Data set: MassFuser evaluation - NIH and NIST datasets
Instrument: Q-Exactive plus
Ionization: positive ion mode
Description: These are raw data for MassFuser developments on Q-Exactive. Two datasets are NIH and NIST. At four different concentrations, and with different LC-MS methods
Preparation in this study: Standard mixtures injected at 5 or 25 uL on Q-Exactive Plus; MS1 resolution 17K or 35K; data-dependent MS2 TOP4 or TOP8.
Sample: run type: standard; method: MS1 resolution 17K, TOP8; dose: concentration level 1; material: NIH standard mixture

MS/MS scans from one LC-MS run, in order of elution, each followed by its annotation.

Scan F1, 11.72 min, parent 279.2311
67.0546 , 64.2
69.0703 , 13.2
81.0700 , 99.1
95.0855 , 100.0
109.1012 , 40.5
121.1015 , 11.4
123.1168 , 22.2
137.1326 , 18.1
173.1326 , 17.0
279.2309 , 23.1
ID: Composition C18H31O2+; not identified further. Class: Fatty Acyls.
Peak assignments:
- 279.2309 precursor
- 137.1326 C10H17+
- 123.1168 C9H15+
- 121.1015 C9H13+
- 109.1012 C8H13+
- 95.0855 C7H11+
- 81.0700 C6H9+
- 69.0703 C5H9+
- 67.0546 C5H7+

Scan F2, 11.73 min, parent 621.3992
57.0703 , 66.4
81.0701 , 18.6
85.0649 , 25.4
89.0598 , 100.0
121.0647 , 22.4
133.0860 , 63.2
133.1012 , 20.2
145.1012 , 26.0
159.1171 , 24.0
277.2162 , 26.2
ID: Composition C35H57O9+; not identified further.
Peak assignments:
- 277.2162 C18H29O2+
- 159.1171 C12H15+
- 145.1012 C11H13+
- 133.1012 C10H13+
- 121.0647 C8H9O+
- 85.0649 C5H9O+
- 81.0701 C6H9+
- 57.0703 C4H9+

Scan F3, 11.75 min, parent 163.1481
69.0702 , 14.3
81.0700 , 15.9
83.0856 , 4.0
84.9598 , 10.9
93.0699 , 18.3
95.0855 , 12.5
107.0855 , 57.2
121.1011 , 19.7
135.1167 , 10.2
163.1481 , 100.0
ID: Composition C12H19+; not identified further.
Peak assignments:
- 163.1481 precursor
- 135.1167 C10H15+ (C2H4 lost)
- 121.1011 C9H13+ (C3H6 lost)
- 107.0855 C8H11+ (C4H8 lost)
- 95.0855 C7H11+ (C5H8 lost)
- 93.0699 C7H9+ (C5H10 lost)
- 83.0856 C6H11+ (C6H8 lost)
- 81.0700 C6H9+ (C6H10 lost)
- 69.0702 C5H9+ (C7H10 lost)

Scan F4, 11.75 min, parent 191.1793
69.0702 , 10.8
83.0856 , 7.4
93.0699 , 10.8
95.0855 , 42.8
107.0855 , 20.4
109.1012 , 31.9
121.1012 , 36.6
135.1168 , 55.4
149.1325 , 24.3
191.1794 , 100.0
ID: Composition C14H23+; not identified further.
Peak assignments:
- 191.1794 precursor
- 149.1325 C11H17+ (C3H6 lost)
- 135.1168 C10H15+ (C4H8 lost)
- 121.1012 C9H13+ (C5H10 lost)
- 109.1012 C8H13+ (C6H10 lost)
- 107.0855 C8H11+ (C6H12 lost)
- 95.0855 C7H11+ (C7H12 lost)
- 93.0699 C7H9+ (C7H14 lost)
- 83.0856 C6H11+
- 69.0702 C5H9+

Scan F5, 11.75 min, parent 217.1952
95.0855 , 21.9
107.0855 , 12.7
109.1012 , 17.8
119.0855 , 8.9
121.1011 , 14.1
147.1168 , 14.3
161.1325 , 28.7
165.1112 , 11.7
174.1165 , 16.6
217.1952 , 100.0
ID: Composition C16H25+; not identified further.
Peak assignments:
- 217.1952 precursor
- 161.1325 C12H17+ (C4H8 lost)
- 147.1168 C11H15+ (C5H10 lost)
- 121.1011 C9H13+ (C7H12 lost)
- 119.0855 C9H11+ (C7H14 lost)
- 109.1012 C8H13+
- 107.0855 C8H11+
- 95.0855 C7H11+

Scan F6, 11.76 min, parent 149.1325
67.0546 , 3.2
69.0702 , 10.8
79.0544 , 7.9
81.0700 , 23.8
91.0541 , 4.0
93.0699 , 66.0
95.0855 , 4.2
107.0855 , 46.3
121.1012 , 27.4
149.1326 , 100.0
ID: Composition C11H17+; not identified further.
Peak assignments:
- 149.1326 precursor
- 121.1012 C9H13+ (C2H4 lost)
- 107.0855 C8H11+ (C3H6 lost)
- 95.0855 C7H11+ (C4H6 lost)
- 93.0699 C7H9+ (C4H8 lost)
- 91.0541 C7H7+ (C4H10 lost)
- 81.0700 C6H9+ (C5H8 lost)
- 79.0544 C6H7+ (C5H10 lost)
- 69.0702 C5H9+ (C6H8 lost)
- 67.0546 C5H7+ (C6H10 lost)

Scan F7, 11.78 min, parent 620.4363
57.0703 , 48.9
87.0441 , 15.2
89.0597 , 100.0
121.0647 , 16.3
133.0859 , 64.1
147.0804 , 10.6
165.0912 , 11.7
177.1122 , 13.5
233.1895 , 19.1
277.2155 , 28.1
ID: Composition C32H62NO10+; not identified further.
Peak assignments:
- 277.2155 C18H29O2+
- 233.1895 C16H25O+
- 177.1122 C8H17O4+
- 165.0912 C10H13O2+
- 147.0804 C10H11O+
- 133.0859 C6H13O3+
- 121.0647 C8H9O+
- 89.0597 C4H9O2+
- 87.0441 C4H7O2+
- 57.0703 C4H9+

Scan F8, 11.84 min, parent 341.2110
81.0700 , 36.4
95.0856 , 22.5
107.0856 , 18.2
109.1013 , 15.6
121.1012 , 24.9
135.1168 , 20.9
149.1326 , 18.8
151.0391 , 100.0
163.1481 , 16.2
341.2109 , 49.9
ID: Composition C22H29O3+; not identified further. Class: Prenol lipids.
Peak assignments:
- 341.2109 precursor
- 163.1481 C12H19+
- 151.0391 C8H7O3+
- 149.1326 C11H17+
- 135.1168 C10H15+
- 121.1012 C9H13+
- 109.1013 C8H13+
- 107.0856 C8H11+
- 95.0856 C7H11+
- 81.0700 C6H9+

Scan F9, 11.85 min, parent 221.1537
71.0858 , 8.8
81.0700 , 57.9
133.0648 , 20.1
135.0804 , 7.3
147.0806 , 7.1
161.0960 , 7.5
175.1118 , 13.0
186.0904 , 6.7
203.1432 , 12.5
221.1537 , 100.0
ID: Composition C14H21O2+; not identified further. Class: Organooxygen compounds.
Peak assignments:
- 221.1537 precursor
- 203.1432 C14H19O+ (H2O lost)
- 175.1118 C12H15O+ (C2H6O lost)
- 161.0960 C11H13O+ (C3H8O lost)
- 147.0806 C10H11O+ (C4H10O lost)
- 135.0804 C9H11O+ (C5H10O lost)
- 133.0648 C9H9O+ (C5H12O lost)
- 81.0700 C6H9+
- 71.0858 C5H11+

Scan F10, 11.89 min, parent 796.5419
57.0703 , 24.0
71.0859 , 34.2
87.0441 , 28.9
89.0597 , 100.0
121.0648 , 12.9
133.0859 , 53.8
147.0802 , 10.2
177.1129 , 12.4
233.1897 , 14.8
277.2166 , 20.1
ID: Likely formula C40H74O14 ([M+NH4]+, ion C40H78NO14+). Class: Benzene and substituted derivatives.
Ranked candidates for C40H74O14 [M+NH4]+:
- Triton X-100.13, CC(C)(C)CC(C)(C)c1ccc(OCCOCCOCCOCCOCCOCCOCCOCCOCCOCCOCCOCCOCCO)cc1 (0.48)
- CCCCCCCCc1ccc(OCCOCCOCCOCCOCCOCCOCCOCCOCCOCCOCCOCCOCCO)cc1 (0.15)
- not listed (0.37)
Peak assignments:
- 277.2166 C18H29O2+
- 233.1897 C16H25O+
- 177.1129 C8H17O4+
- 147.0802 C10H11O+
- 133.0859 C6H13O3+
- 121.0648 C8H9O+
- 89.0597 C4H9O2+
- 87.0441 C4H7O2+
- 71.0859 C5H11+
- 57.0703 C4H9+

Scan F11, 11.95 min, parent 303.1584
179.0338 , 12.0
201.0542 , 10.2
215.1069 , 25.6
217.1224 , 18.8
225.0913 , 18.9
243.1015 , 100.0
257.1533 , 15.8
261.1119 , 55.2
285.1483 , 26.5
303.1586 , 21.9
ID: Composition C18H23O4+; not identified further.
Peak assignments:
- 303.1586 precursor
- 285.1483 C18H21O3+ (H2O lost)
- 261.1119 C15H17O4+ (C3H6 lost)
- 257.1533 C17H21O2+ (CH2O2 lost)
- 243.1015 C15H15O3+ (C3H8O lost)
- 225.0913 C15H13O2+ (C3H10O2 lost)
- 217.1224 C14H17O2+ (C4H6O2 lost)
- 215.1069 C14H15O2+ (C4H8O2 lost)
- 201.0542 C12H9O3+
- 179.0338 C9H7O4+

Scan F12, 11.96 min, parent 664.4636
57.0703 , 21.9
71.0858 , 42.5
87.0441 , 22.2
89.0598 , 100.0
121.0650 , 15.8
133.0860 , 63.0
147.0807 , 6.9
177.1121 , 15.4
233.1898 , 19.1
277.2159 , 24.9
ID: Level 3: related to the [M+NH4]+ ion of Nonoxynol-9, CCCCCCCCCc1ccc(OCCOCCOCCOCCOCCOCCOCCOCCOCCO)cc1, with +CH2O (+30.0106 Da). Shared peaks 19, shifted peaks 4. Likely C34H62O11, observed as [M+NH4]+. The scaffold is a hypothesis.
Peak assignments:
- 277.2159 C18H29O2+
- 177.1121 C8H17O4+
- 147.0807 C10H11O+
- 133.0860 C6H13O3+
- 121.0650 C8H9O+
- 89.0598 C4H9O2+
- 87.0441 C4H7O2+
- 71.0858 C5H11+
- 57.0703 C4H9+

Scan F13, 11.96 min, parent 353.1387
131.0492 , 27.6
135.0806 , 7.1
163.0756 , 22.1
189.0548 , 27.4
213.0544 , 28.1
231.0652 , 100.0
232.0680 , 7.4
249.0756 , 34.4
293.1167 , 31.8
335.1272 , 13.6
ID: Likely formula C21H20O5 ([M+H]+, ion C21H21O5+).
Ranked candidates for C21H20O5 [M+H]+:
- Tephrosone, CC1(C)OC2Oc3ccc(C(=O)C=Cc4ccccc4)c(O)c3C2C1O (0.08)
- CC1(C)C=Cc2c(O)c3c(c(CO)c2O1)OC(c1ccccc1)CC3=O (in silico) (0.08)
- not listed (0.84)
Peak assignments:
- 335.1272 C21H19O4+ (H2O lost)
- 293.1167 C19H17O3+ (C2H4O2 lost)
- 249.0756 C13H13O5+
- 231.0652 C13H11O4+
- 213.0544 C13H9O3+
- 189.0548 C11H9O3+
- 163.0756 C10H11O2+
- 135.0806 C9H11O+
- 131.0492 C9H7O+

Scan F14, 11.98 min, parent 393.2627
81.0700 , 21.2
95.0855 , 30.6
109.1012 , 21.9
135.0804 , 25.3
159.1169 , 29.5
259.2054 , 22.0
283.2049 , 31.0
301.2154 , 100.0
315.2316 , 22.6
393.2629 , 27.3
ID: Likely formula C23H36O5 ([M+H]+, ion C23H37O5+). Class: Prenol lipids.
Ranked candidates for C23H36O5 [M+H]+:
- COC(=O)CC(C)CCC1(C)C(C)C(OC(C)=O)CC2(C)C(C)=CC(=O)CC21 (in silico) (0.07)
- COC(=O)CC(C)CCC1(C)C(C)CCC2(C)C(COC(C)=O)=CC(=O)CC21 (in silico) (0.04)
- COC(=O)CC(C)CCC1=C(C)C(=O)C(OC(C)=O)C2C(C)(C)CCCC12C (0.03)
- not listed (0.86)
Peak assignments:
- 393.2629 precursor
- 315.2316 C21H31O2+ (C2H6O3 lost)
- 301.2154 C20H29O2+ (C3H8O3 lost)
- 283.2049 C20H27O+
- 259.2054 C18H27O+
- 159.1169 C12H15+
- 135.0804 C9H11O+
- 109.1012 C8H13+
- 95.0855 C7H11+
- 81.0700 C6H9+

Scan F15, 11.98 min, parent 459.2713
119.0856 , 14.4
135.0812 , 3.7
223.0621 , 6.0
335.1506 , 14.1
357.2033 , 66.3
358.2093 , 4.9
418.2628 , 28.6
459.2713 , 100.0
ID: Likely formula C25H40O6 ([M+Na]+, ion C25H40NaO6+).
Peak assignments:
- 459.2713 precursor
- 357.2033 C20H30NaO4+
- 135.0812 C9H11O+
- 119.0856 C9H11+

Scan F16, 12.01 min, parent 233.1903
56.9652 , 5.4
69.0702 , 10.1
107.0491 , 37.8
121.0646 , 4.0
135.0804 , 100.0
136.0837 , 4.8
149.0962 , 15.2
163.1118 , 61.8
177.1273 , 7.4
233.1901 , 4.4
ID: Composition C16H25O+; not identified further. Possibly formed in the source.
Peak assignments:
- 233.1901 precursor
- 177.1273 C12H17O+ (C4H8 lost)
- 163.1118 C11H15O+ (C5H10 lost)
- 149.0962 C10H13O+ (C6H12 lost)
- 135.0804 C9H11O+ (C7H14 lost)
- 121.0646 C8H9O+
- 107.0491 C7H7O+
- 69.0702 C5H9+

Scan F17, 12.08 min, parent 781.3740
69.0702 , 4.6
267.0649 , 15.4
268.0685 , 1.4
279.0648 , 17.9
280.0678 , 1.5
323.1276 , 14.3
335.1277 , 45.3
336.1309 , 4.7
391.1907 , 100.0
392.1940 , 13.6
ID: Composition C50H53O8+; not identified further. Class: Isoflavonoids.
Peak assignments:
- 391.1907 C25H27O4+
- 335.1277 C21H19O4+
- 323.1276 C20H19O4+
- 279.0648 C17H11O4+
- 267.0649 C16H11O4+
- 69.0702 C5H9+

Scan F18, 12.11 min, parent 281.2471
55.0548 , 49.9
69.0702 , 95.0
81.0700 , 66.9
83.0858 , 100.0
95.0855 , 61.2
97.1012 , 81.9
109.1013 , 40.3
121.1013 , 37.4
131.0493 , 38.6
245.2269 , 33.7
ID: Composition C18H33O2+; not identified further.
Peak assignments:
- 245.2269 C18H29+ (2 H2O lost)
- 121.1013 C9H13+
- 109.1013 C8H13+
- 97.1012 C7H13+
- 95.0855 C7H11+
- 83.0858 C6H11+
- 81.0700 C6H9+
- 69.0702 C5H9+
- 55.0548 C4H7+

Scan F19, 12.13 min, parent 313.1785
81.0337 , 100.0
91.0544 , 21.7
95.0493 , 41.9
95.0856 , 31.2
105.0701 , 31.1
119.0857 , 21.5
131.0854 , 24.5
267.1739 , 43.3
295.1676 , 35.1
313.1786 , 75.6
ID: Composition C20H25O3+; not identified further.
Peak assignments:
- 313.1786 precursor
- 295.1676 C20H23O2+ (H2O lost)
- 267.1739 C19H23O+ (CH2O2 lost)
- 131.0854 C10H11+
- 119.0857 C9H11+
- 105.0701 C8H9+
- 95.0856 C7H11+
- 95.0493 C6H7O+
- 91.0544 C7H7+
- 81.0337 C5H5O+

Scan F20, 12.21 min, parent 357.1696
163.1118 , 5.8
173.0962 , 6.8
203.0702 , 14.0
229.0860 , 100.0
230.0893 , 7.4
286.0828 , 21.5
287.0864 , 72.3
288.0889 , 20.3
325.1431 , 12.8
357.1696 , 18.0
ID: Likely formula C21H24O5 ([M+H]+, ion C21H25O5+). Class: Coumarins and derivatives.
Peak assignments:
- 357.1696 precursor
- 325.1431 C20H21O4+ (CH4O lost)
- 286.0828 C16H14O5+•
- 229.0860 C14H13O3+
- 203.0702 C12H11O3+
- 173.0962 C12H13O+
- 163.1118 C11H15O+
